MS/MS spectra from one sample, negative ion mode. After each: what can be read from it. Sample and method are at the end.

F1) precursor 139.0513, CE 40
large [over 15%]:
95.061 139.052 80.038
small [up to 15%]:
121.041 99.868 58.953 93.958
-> Ion formula C6H7N2O2-; adduct and structure open. Class: Azoles. (p = 1.00). Retention time: 99 s.

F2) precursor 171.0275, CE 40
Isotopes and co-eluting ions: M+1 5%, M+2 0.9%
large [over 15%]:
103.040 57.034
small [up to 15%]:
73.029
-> Likely formula C4H8O3 ([M-H+HCOONa]-, ion C5H8NaO5-). This ion alone may not settle the call. (p = 0.93). Retention time: 139 s.

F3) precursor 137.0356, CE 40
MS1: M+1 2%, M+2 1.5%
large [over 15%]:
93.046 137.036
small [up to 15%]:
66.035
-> Likely formula C6H6N2O2 ([M-H]-, ion C6H5N2O2-). (p = 0.98). Retention time: 175 s.
Candidates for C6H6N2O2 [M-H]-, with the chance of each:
  0.24 Urocanic acid, O=C(O)C=Cc1cnc[nH]1
  0.06 2-aminonicotinic acid, Nc1ncccc1C(=O)O
  0.05 2-(2H-pyrimidin-5-ylidene)acetic acid, O=C(O)C=C1C=NCN=C1
  0.04 1H-1,4-diazepine-2-carboxylic acid, O=C(O)C1=CN=CC=CN1
  0.61 not listed

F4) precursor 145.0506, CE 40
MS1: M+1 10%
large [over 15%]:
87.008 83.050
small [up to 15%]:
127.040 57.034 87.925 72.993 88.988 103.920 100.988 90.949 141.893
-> Fragment formulas: 127.040 C6H7O3-, 87.008 C3H3O3-, 83.050 C5H7O-, 57.034 C3H5O-. Ion formula C6H9O4-; adduct and structure open. (p = 1.00). Retention time: 220 s.

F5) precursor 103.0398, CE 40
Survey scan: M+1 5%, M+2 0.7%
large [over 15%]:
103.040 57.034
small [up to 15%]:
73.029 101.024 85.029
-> Ion formula C4H7O3-; adduct and structure open. (p = 1.00). Retention time: 139 s.

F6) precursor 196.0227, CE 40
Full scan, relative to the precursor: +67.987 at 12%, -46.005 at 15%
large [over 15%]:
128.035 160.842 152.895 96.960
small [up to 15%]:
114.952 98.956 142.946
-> Ion formula C6H7NNaO5-; adduct and structure open. Class: Carboxylic acids and derivatives. This ion alone may not settle the call. (p = 0.98). Retention time: 111 s.

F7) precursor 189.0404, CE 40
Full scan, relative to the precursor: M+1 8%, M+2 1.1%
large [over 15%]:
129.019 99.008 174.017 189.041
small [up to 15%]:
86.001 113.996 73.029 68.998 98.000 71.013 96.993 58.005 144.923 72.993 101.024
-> Ion formula C7H9O6-; adduct and structure open. This ion alone may not settle the call. (p = 0.94). Retention time: 150 s.

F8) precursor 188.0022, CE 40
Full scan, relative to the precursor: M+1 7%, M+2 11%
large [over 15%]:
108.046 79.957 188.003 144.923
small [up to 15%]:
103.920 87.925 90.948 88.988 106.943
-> Likely formula C6H7NO4S ([M-H]-, ion C6H6NO4S-). (p = 1.00). Retention time: 159 s.
Candidates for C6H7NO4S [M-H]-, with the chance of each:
  0.04 (3-aminophenyl) hydrogen sulfate, Nc1cccc(OS(=O)(=O)O)c1
  0.04 4-aminophenyl hydrogen sulfate, Nc1ccc(OS(=O)(=O)O)cc1
  0.04 2-Aminophenyl sulfate, Nc1ccccc1OS(=O)(=O)O
  0.88 not listed

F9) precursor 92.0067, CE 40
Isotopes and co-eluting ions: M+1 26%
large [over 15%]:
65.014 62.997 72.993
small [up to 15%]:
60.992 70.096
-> Unknown. Retention time: 176 s.

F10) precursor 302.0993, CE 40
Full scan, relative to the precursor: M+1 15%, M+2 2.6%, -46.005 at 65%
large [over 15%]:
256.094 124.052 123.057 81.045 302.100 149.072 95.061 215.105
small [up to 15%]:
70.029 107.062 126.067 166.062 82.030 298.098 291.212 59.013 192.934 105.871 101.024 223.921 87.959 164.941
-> Ion formula C11H16N3O7-; adduct and structure open. Class: Pyrimidine nucleosides. (p = 1.00). Retention time: 174 s.

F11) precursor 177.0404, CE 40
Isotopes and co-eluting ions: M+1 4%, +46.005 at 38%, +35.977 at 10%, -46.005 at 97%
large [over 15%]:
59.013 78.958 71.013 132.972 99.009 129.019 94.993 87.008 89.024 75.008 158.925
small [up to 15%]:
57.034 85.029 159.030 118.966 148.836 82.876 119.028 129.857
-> Ion formula C6H9O6-; adduct and structure open. (p = 1.00). Retention time: 107 s.

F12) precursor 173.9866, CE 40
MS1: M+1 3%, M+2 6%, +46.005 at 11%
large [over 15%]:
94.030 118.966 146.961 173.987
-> Likely formula C5H5NO4S ([M-H]-, ion C5H4NO4S-). (p = 0.99). Retention time: 101 s.

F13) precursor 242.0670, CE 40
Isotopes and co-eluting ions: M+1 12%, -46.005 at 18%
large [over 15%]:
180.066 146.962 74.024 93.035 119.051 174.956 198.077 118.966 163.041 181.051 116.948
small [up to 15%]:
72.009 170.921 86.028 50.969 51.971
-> Ion formula C10H12NO6-; adduct and structure open. Class: Carboxylic acids and derivatives. (p = 1.00). Retention time: 204 s.

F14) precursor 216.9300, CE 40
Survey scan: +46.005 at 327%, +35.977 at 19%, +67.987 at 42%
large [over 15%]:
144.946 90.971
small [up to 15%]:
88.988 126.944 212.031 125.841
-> No annotation. Retention time: 189 s.

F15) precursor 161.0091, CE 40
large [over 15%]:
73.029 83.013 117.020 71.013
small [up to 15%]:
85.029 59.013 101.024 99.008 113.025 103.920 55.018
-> Main product ions: 117.020 C4H5O4-, 99.008 C4H3O3-, 83.013 C4H3O2-, 73.029 C3H5O2-, 71.013 C3H3O2-, 59.013 C2H3O2-. Ion formula C5H5O6-; adduct and structure open. (p = 1.00). Retention time: 123 s.

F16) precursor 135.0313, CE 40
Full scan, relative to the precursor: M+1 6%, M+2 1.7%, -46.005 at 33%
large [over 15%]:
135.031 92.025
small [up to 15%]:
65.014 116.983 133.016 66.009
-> Ion formula C5H3N4O-; adduct and structure open. Class: Imidazopyrimidines. (p = 1.00). Retention time: 120 s.

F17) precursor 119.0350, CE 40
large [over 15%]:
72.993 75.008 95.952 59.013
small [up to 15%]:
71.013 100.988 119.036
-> Fragments: 75.008 C2H3O3-, 72.993 C2HO3-, 71.013 C3H3O2-, 59.013 C2H3O2-. Ion formula C4H7O4-; adduct and structure open. Class: Organooxygen compounds. (p = 1.00). Retention time: 96 s.

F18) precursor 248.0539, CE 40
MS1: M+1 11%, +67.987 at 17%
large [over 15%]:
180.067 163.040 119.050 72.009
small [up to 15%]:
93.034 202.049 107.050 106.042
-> Ion formula C10H11NNaO5-; adduct and structure open. Class: Carboxylic acids and derivatives. This ion alone may not settle the call. (p = 0.98). Retention time: 204 s.

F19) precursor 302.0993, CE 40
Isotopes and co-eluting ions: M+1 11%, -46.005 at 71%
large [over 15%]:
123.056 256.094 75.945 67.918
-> Ion formula C11H16N3O7-; adduct and structure open. Class: Pyrimidine nucleosides. (p = 1.00). Retention time: 132 s.

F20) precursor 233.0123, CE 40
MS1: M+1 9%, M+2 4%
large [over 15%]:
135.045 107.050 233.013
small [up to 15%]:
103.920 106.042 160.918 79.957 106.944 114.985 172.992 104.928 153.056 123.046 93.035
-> Fragment formulas: 135.045 C8H7O2-, 107.050 C7H7O-. Likely formula C8H10O6S ([M-H]-, ion C8H9O6S-). Class: Organic sulfuric acids and derivatives. (p = 1.00). Retention time: 154 s.
Candidates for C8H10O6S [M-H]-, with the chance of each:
  0.19 O=S(=O)(O)Oc1ccc(C(O)CO)cc1 (in silico)
  0.81 not listed

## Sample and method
Species: Canis lupus familiaris
Instrument: Thermo Q Exactive Orbitrap
Preparation in this study: Serum (100 µL) precipitated with 8:1:1 acetonitrile:methanol:acetone, dried, reconstituted in 0.1% formic acid; reversed-phase C18-PFP UHPLC, Q Exactive Orbitrap, positive and negative ESI separate injections.
Run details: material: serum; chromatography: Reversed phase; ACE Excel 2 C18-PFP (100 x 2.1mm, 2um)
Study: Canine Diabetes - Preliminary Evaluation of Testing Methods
